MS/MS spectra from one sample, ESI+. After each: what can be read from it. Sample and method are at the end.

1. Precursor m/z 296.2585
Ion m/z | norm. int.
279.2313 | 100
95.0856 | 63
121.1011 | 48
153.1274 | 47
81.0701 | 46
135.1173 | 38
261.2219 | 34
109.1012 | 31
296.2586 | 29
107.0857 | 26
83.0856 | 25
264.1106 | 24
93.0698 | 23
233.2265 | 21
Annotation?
The ion is C18H34NO2+. (p = 1.00). It comes off at 10.3 min.
Peak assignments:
  296.2586 C18H34NO2+ (precursor)
  279.2313 C18H31O2+
  261.2219 C18H29O+
  233.2265 C17H29+
  153.1274 C10H17O+
  135.1173 C10H15+
  121.1011 C9H13+
  109.1012 C8H13+
  107.0857 C8H11+
  95.0856 C7H11+
  93.0698 C7H9+
  83.0856 C6H11+
  81.0701 C6H9+

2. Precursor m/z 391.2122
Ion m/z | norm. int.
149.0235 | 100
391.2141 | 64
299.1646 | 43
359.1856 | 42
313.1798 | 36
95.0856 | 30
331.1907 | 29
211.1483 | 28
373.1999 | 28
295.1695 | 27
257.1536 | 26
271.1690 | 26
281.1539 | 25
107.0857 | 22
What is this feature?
No confident match or formula. It comes off at 10.0 min.

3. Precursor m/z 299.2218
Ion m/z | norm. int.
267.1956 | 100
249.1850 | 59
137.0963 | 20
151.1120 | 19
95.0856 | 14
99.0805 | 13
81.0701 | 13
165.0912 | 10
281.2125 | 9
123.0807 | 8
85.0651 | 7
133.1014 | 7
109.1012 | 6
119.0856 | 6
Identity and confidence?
C17H31O4+; most likely C17H30O4 as [M+H]+. No structure assigned. (p = 0.97). It comes off at 10.2 min.
Peak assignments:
  281.2125 C17H29O3+
  267.1956 C16H27O3+
  249.1850 C16H25O2+
  151.1120 C10H15O+
  137.0963 C9H13O+
  133.1014 C10H13+
  123.0807 C8H11O+
  119.0856 C9H11+
  109.1012 C8H13+
  99.0805 C6H11O+
  95.0856 C7H11+
  85.0651 C5H9O+
  81.0701 C6H9+

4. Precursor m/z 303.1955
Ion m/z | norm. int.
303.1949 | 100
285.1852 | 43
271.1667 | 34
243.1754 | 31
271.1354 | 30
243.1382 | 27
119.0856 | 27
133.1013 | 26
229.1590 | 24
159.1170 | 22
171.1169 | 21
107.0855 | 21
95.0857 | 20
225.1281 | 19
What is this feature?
The ion is C19H27O3+. (p = 1.00). It comes off at 10.3 min.
Chance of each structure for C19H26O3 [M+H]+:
  formestane, CC12CCC3C(CCC4=C(O)C(=O)CCC43C)C1CCC2=O: 0.12
  something else: 0.88
Peak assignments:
  303.1949 C19H27O3+ (precursor)
  285.1852 C19H25O2+
  243.1754 C17H23O+
  243.1382 C16H19O2+
  229.1590 C16H21O+
  225.1281 C16H17O+
  171.1169 C13H15+
  159.1170 C12H15+
  133.1013 C10H13+
  119.0856 C9H11+
  107.0855 C8H11+
  95.0857 C7H11+

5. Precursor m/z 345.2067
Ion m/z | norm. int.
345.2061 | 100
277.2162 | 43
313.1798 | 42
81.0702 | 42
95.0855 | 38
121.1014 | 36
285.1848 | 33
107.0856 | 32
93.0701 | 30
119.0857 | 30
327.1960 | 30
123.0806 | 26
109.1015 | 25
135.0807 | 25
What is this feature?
The ion is C21H29O4+. (p = 1.00). It comes off at 10.2 min.
Peak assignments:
  345.2061 C21H29O4+ (precursor)
  327.1960 C21H27O3+
  313.1798 C20H25O3+
  285.1848 C19H25O2+
  135.0807 C9H11O+
  123.0806 C8H11O+
  121.1014 C9H13+
  119.0857 C9H11+
  109.1015 C8H13+
  107.0856 C8H11+
  95.0855 C7H11+
  93.0701 C7H9+
  81.0702 C6H9+

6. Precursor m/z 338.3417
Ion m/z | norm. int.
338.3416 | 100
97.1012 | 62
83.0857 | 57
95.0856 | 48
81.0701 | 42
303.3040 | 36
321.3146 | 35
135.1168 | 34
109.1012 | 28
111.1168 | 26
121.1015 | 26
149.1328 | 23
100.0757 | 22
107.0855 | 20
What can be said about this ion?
The ion is C22H44NO+. Class: Fatty Acyls. (p = 1.00). It comes off at 11.5 min.
Peak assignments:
  338.3416 C22H44NO+ (precursor)
  321.3146 C22H41O+
  303.3040 C22H39+
  149.1328 C11H17+
  135.1168 C10H15+
  121.1015 C9H13+
  111.1168 C8H15+
  109.1012 C8H13+
  107.0855 C8H11+
  100.0757 C5H10NO+
  97.1012 C7H13+
  95.0856 C7H11+
  83.0857 C6H11+
  81.0701 C6H9+

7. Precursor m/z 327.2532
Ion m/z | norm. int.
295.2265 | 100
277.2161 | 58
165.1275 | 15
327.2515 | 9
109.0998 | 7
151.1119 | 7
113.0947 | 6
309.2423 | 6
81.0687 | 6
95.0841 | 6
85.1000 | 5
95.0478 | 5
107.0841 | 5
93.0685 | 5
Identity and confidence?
C19H35O4+; most likely C19H34O4 as [M+H]+. No structure assigned. Class: Fatty Acyls. (p = 0.99). It comes off at 10.6 min.
Chance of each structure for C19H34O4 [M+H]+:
  methyl 9,12-dioxooctadecanoate, CCCCCCC(=O)CCC(=O)CCCCCCCC(=O)OC: 0.22
  methyl 8,11-dioxooctadecanoate, CCCCCCCC(=O)CCC(=O)CCCCCCC(=O)OC: 0.03
  something else: 0.75
Peak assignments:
  327.2515 C19H35O4+ (precursor)
  309.2423 C19H33O3+
  295.2265 C18H31O3+
  277.2161 C18H29O2+
  165.1275 C11H17O+
  151.1119 C10H15O+

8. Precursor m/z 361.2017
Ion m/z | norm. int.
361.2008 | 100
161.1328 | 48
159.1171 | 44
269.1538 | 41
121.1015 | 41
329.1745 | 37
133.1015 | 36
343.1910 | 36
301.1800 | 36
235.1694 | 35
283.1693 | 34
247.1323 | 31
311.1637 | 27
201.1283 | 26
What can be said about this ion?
The ion is C21H29O5+. (p = 1.00). It comes off at 10.0 min.
Peak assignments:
  361.2008 C21H29O5+ (precursor)
  343.1910 C21H27O4+
  329.1745 C20H25O4+
  311.1637 C20H23O3+
  301.1800 C19H25O3+
  283.1693 C19H23O2+
  269.1538 C18H21O2+
  247.1323 C15H19O3+
  235.1694 C15H23O2+
  201.1283 C14H17O+
  161.1328 C12H17+
  159.1171 C12H15+
  133.1015 C10H13+
  121.1015 C9H13+

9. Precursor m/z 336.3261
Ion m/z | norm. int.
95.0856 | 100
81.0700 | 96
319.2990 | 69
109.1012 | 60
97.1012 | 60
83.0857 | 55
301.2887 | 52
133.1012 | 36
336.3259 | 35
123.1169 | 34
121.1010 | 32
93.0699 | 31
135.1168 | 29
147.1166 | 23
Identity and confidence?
The ion is C22H42NO+. (p = 0.99). It comes off at 11.8 min.
Peak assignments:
  336.3259 C22H42NO+ (precursor)
  319.2990 C22H39O+
  301.2887 C22H37+
  147.1166 C11H15+
  135.1168 C10H15+
  133.1012 C10H13+
  123.1169 C9H15+
  121.1010 C9H13+
  109.1012 C8H13+
  97.1012 C7H13+
  95.0856 C7H11+
  93.0699 C7H9+
  83.0857 C6H11+
  81.0700 C6H9+

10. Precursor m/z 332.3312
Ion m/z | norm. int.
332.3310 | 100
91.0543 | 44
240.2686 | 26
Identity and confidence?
Benzyl-dimethyl-tetradecylammonium, CCCCCCCCCCCCCC[N+](C)(C)Cc1ccccc1 or a close isomer (C23H42N, [M]+). (p = 0.97). It comes off at 10.7 min.
Chance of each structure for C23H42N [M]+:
  Benzyl-dimethyl-tetradecylammonium, CCCCCCCCCCCCCC[N+](C)(C)Cc1ccccc1: 0.97
  something else: 0.03
Peak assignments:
  332.3310 C23H42N+ (precursor)
  240.2686 C16H34N+
  91.0543 C7H7+

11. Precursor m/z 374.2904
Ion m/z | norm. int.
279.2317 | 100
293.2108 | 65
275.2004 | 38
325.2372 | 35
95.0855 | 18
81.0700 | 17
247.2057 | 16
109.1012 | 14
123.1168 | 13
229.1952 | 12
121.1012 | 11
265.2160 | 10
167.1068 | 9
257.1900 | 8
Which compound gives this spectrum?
C20H40NO5+; most likely C20H36O5 as [M+NH4]+. No structure assigned. (p = 0.98). It comes off at 10.6 min.
Peak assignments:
  325.2372 C19H33O4+
  293.2108 C18H29O3+
  279.2317 C18H31O2+
  275.2004 C18H27O2+
  265.2160 C17H29O2+
  257.1900 C18H25O+
  247.2057 C17H27O+
  229.1952 C17H25+
  167.1068 C10H15O2+
  123.1168 C9H15+
  121.1012 C9H13+
  109.1012 C8H13+
  95.0855 C7H11+
  81.0700 C6H9+

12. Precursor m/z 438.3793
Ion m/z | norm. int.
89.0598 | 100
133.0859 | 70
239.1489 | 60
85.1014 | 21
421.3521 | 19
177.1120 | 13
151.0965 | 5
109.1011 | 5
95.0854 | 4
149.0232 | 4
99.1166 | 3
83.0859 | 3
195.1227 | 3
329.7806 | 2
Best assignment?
C23H52NO6+; most likely C23H48O6 as [M+NH4]+. No structure assigned. Class: Organooxygen compounds. (p = 0.98). It comes off at 11.0 min.
Chance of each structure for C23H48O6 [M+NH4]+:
  2-[2-[2-[2-(2-tridecoxyethoxy)ethoxy]ethoxy]ethoxy]ethanol, CCCCCCCCCCCCCOCCOCCOCCOCCOCCO: 0.30
  something else: 0.70
Peak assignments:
  421.3521 C23H49O6+
  239.1489 C10H23O6+
  151.0965 C6H15O4+
  109.1011 C8H13+
  85.1014 C6H13+

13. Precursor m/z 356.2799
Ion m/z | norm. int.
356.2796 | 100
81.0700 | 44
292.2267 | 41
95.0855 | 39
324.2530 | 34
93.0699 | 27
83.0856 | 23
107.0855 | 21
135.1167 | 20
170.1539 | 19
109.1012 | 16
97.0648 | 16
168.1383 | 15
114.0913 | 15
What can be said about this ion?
The ion is C20H38NO4+. (p = 1.00). It comes off at 10.7 min.
Peak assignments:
  356.2796 C20H38NO4+ (precursor)
  324.2530 C19H34NO3+
  292.2267 C18H30NO2+
  170.1539 C10H20NO+
  168.1383 C10H18NO+
  135.1167 C10H15+
  114.0913 C6H12NO+
  109.1012 C8H13+
  107.0855 C8H11+
  97.0648 C6H9O+
  95.0855 C7H11+
  93.0699 C7H9+
  83.0856 C6H11+
  81.0700 C6H9+

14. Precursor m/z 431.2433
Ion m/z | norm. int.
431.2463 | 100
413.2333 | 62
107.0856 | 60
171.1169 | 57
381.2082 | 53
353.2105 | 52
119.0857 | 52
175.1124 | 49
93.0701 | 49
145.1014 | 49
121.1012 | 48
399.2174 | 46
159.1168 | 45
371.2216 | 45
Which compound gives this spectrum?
The ion is C25H35O6+. (p = 0.99). It comes off at 10.0 min.
Peak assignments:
  431.2463 C25H35O6+ (precursor)
  413.2333 C25H33O5+
  399.2174 C24H31O5+
  371.2216 C23H31O4+
  353.2105 C23H29O3+
  175.1124 C12H15O+
  171.1169 C13H15+
  159.1168 C12H15+
  145.1014 C11H13+
  121.1012 C9H13+
  119.0857 C9H11+
  107.0856 C8H11+
  93.0701 C7H9+

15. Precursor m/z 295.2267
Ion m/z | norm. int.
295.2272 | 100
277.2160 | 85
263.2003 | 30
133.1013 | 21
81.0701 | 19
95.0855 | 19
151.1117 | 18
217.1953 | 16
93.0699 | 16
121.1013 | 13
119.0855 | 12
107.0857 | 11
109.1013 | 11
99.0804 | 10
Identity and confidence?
The ion is C18H31O3+. (p = 1.00). It comes off at 10.6 min.
Peak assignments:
  295.2272 C18H31O3+ (precursor)
  277.2160 C18H29O2+
  263.2003 C17H27O2+
  217.1953 C16H25+
  151.1117 C10H15O+
  133.1013 C10H13+
  121.1013 C9H13+
  119.0855 C9H11+
  109.1013 C8H13+
  107.0857 C8H11+
  99.0804 C6H11O+
  95.0855 C7H11+
  93.0699 C7H9+
  81.0701 C6H9+

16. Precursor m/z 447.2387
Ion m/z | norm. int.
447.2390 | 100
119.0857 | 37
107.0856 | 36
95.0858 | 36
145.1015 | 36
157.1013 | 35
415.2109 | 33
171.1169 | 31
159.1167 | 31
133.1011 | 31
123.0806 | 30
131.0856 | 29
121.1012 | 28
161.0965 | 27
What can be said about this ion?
The ion is C25H35O7+. (p = 0.99). It comes off at 9.9 min.
Chance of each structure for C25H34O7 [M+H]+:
  C=C1C2CCC3(C)C(C(C)=O)OC(=O)CC13OC1CC(=O)C(C)(C)C(CC(=O)OC)C12C: 0.06
  Atranone U, COC1(C)OC2C(C)=CCC3=C(C(C)C)C(O)C(=O)OC3(C)CCC(C)=C3OC(=O)C1C32: 0.06
  something else: 0.88
Peak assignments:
  447.2390 C25H35O7+ (precursor)
  415.2109 C24H31O6+
  171.1169 C13H15+
  161.0965 C11H13O+
  159.1167 C12H15+
  157.1013 C12H13+
  145.1015 C11H13+
  133.1011 C10H13+
  131.0856 C10H11+
  123.0806 C8H11O+
  121.1012 C9H13+
  119.0857 C9H11+
  107.0856 C8H11+
  95.0858 C7H11+

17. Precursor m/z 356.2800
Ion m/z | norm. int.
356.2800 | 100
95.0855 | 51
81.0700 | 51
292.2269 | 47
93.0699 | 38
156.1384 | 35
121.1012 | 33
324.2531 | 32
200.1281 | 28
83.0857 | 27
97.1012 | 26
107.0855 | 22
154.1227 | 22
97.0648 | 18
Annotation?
The ion is C20H38NO4+. (p = 1.00). It comes off at 10.6 min.
Peak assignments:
  356.2800 C20H38NO4+ (precursor)
  324.2531 C19H34NO3+
  292.2269 C18H30NO2+
  200.1281 C10H18NO3+
  156.1384 C9H18NO+
  154.1227 C9H16NO+
  121.1012 C9H13+
  107.0855 C8H11+
  97.1012 C7H13+
  97.0648 C6H9O+
  95.0855 C7H11+
  93.0699 C7H9+
  83.0857 C6H11+
  81.0700 C6H9+

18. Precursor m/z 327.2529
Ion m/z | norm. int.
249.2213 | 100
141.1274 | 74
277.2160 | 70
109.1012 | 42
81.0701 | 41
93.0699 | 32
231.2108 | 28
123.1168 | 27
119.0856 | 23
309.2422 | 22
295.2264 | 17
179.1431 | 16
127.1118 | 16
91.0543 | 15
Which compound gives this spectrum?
C19H35O4+; most likely C19H34O4 as [M+H]+. No structure assigned. (p = 0.99). It comes off at 10.7 min.
Peak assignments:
  309.2422 C19H33O3+
  295.2264 C18H31O3+
  277.2160 C18H29O2+
  249.2213 C17H29O+
  231.2108 C17H27+
  179.1431 C12H19O+
  141.1274 C9H17O+
  127.1118 C8H15O+
  123.1168 C9H15+
  119.0856 C9H11+
  109.1012 C8H13+
  93.0699 C7H9+
  91.0543 C7H7+
  81.0701 C6H9+

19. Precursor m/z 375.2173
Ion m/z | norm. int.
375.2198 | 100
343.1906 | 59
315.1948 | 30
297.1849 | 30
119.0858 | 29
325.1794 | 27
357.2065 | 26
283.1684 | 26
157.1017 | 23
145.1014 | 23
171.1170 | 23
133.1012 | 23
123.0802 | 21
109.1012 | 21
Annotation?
No annotation. It comes off at 10.2 min.

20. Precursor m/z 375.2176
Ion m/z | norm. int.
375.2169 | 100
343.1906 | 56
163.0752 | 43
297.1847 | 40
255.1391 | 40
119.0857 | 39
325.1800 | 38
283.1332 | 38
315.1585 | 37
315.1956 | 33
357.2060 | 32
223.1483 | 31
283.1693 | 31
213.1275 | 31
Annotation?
The ion is C22H31O5+. (p = 1.00). It comes off at 10.0 min.
Peak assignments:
  375.2169 C22H31O5+ (precursor)
  357.2060 C22H29O4+
  343.1906 C21H27O4+
  325.1800 C21H25O3+
  315.1956 C20H27O3+
  315.1585 C19H23O4+
  297.1847 C20H25O2+
  283.1693 C19H23O2+
  255.1391 C17H19O2+
  223.1483 C17H19+
  213.1275 C15H17O+
  163.0752 C10H11O2+
  119.0857 C9H11+

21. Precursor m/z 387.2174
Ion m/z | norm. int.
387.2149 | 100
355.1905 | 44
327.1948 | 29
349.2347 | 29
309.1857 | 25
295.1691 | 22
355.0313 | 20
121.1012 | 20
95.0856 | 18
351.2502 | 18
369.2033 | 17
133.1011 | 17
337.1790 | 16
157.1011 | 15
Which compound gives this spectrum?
The ion is C23H31O5+. (p = 0.92). It comes off at 10.3 min.
Peak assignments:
  387.2149 C23H31O5+ (precursor)
  355.1905 C22H27O4+
  337.1790 C22H25O3+
  327.1948 C21H27O3+
  309.1857 C21H25O2+
  295.1691 C20H23O2+
  157.1011 C12H13+
  133.1011 C10H13+
  121.1012 C9H13+
  95.0856 C7H11+

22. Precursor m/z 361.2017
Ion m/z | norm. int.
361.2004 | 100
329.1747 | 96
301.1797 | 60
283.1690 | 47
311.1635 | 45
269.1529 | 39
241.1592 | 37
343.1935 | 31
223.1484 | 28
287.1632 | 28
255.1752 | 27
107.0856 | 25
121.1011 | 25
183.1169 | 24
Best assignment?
The ion is C21H29O5+. (p = 1.00). It comes off at 9.8 min.
Peak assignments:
  361.2004 C21H29O5+ (precursor)
  329.1747 C20H25O4+
  311.1635 C20H23O3+
  301.1797 C19H25O3+
  287.1632 C18H23O3+
  283.1690 C19H23O2+
  269.1529 C18H21O2+
  255.1752 C18H23O+
  241.1592 C17H21O+
  223.1484 C17H19+
  183.1169 C14H15+
  121.1011 C9H13+
  107.0856 C8H11+

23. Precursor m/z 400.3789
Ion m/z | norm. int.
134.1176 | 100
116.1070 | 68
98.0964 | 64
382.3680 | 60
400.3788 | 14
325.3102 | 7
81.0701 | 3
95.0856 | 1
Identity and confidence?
C24H50NO3+; most likely C24H49NO3 as [M+H]+. No structure assigned. Class: Fatty Acyls. (p = 0.99). It comes off at 11.7 min.
Chance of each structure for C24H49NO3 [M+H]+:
  N,N-bis(2-hydroxypropyl)octadecanamide, CCCCCCCCCCCCCCCCCC(=O)N(CC(C)O)CC(C)O: 0.23
  something else: 0.77
Peak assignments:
  400.3788 C24H50NO3+ (precursor)
  382.3680 C24H48NO2+
  325.3102 C21H41O2+
  134.1176 C6H16NO2+
  116.1070 C6H14NO+
  98.0964 C6H12N+

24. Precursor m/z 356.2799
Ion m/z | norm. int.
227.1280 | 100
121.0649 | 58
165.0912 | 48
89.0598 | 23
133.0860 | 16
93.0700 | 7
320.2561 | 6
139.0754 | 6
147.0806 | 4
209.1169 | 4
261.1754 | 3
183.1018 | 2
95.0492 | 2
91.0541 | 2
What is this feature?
The ion is C20H38NO4+. Class: Benzene and substituted derivatives. (p = 1.00). It comes off at 10.4 min.
Peak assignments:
  227.1280 C12H19O4+
  165.0912 C10H13O2+
  139.0754 C8H11O2+
  121.0649 C8H9O+
  93.0700 C7H9+

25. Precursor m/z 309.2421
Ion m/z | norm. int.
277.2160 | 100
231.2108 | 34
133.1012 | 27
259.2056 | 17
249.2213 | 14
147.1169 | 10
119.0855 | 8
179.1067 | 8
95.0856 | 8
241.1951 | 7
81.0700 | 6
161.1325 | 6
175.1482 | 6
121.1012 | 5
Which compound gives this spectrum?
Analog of Methyl jasmonate (CCC=CCC1C(=O)CCC1CC(=O)OC); mass difference +84.0939, +C6H12. Likely C19H32O3, observed as [M+H]+. The formula is firmer than the structure. It comes off at 10.9 min.
Peak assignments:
  277.2160 C18H29O2+
  259.2056 C18H27O+
  249.2213 C17H29O+
  231.2108 C17H27+
  175.1482 C13H19+
  161.1325 C12H17+
  147.1169 C11H15+
  133.1012 C10H13+
  121.1012 C9H13+
  119.0855 C9H11+
  95.0856 C7H11+
  81.0700 C6H9+

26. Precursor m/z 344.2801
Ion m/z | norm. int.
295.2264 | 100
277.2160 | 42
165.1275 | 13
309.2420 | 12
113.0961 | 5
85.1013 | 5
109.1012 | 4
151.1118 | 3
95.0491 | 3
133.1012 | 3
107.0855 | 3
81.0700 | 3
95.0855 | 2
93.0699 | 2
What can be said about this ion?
The ion is C19H38NO4+. Class: Fatty Acyls. (p = 1.00). It comes off at 10.6 min.
Peak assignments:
  309.2420 C19H33O3+
  295.2264 C18H31O3+
  277.2160 C18H29O2+
  165.1275 C11H17O+
  113.0961 C7H13O+
  85.1013 C6H13+

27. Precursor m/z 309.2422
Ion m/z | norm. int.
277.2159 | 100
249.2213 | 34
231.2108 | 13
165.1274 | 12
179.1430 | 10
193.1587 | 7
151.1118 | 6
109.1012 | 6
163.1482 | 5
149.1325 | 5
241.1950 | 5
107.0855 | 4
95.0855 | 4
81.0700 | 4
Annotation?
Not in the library, but it fragments like Methyl jasmonate (CCC=CCC1C(=O)CCC1CC(=O)OC) offset by +84.0939 = +C6H12. That gives C19H32O3 ([M+H]+). The link is tentative. It comes off at 10.8 min.
Peak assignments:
  277.2159 C18H29O2+
  249.2213 C17H29O+
  231.2108 C17H27+
  193.1587 C13H21O+
  179.1430 C12H19O+
  165.1274 C11H17O+
  163.1482 C12H19+
  151.1118 C10H15O+
  149.1325 C11H17+
  109.1012 C8H13+
  107.0855 C8H11+
  95.0855 C7H11+
  81.0700 C6H9+

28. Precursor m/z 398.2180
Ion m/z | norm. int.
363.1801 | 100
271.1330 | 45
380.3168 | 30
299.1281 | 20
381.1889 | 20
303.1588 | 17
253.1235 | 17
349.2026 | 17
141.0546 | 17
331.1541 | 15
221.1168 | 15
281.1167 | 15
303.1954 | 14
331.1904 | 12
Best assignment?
C20H32NO7+; most likely C20H28O7 as [M+NH4]+. No structure assigned. (p = 0.99). It comes off at 9.9 min.
Peak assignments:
  363.1801 C20H27O6+
  331.1541 C19H23O5+
  303.1954 C19H27O3+
  303.1588 C18H23O4+
  299.1281 C18H19O4+
  281.1167 C18H17O3+
  271.1330 C17H19O3+
  253.1235 C17H17O2+
  221.1168 C13H17O3+
  141.0546 C7H9O3+

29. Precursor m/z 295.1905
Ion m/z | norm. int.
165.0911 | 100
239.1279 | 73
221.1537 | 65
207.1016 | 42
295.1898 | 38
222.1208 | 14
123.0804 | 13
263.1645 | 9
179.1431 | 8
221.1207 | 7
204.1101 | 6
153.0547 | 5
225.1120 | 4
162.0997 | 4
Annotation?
C17H27O4+; most likely C17H26O4 as [M+H]+. No structure assigned. (p = 0.93). It comes off at 10.4 min.
Peak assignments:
  295.1898 C17H27O4+ (precursor)
  263.1645 C16H23O3+
  239.1279 C13H19O4+
  225.1120 C12H17O4+
  221.1537 C14H21O2+
  207.1016 C12H15O3+
  179.1431 C12H19O+
  165.0911 C10H13O2+
  153.0547 C8H9O3+
  123.0804 C8H11O+

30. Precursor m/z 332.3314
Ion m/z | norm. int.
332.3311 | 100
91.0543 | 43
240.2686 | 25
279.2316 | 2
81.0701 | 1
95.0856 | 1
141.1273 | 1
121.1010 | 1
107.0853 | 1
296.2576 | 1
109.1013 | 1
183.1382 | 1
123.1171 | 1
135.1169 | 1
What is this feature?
The ion is C23H42N+. Class: Benzene and substituted derivatives. (p = 1.00). It comes off at 10.6 min.
Peak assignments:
  332.3311 C23H42N+ (precursor)
  240.2686 C16H34N+
  91.0543 C7H7+

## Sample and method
Source given for the study: environmental samples
Mass spectrometer: Q Exactive
Material: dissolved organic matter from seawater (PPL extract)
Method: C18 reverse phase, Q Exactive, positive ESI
Extract: solid phase extraction (PPL), methanol
Dataset: Lab ETNP 2017 and 2018
Accession: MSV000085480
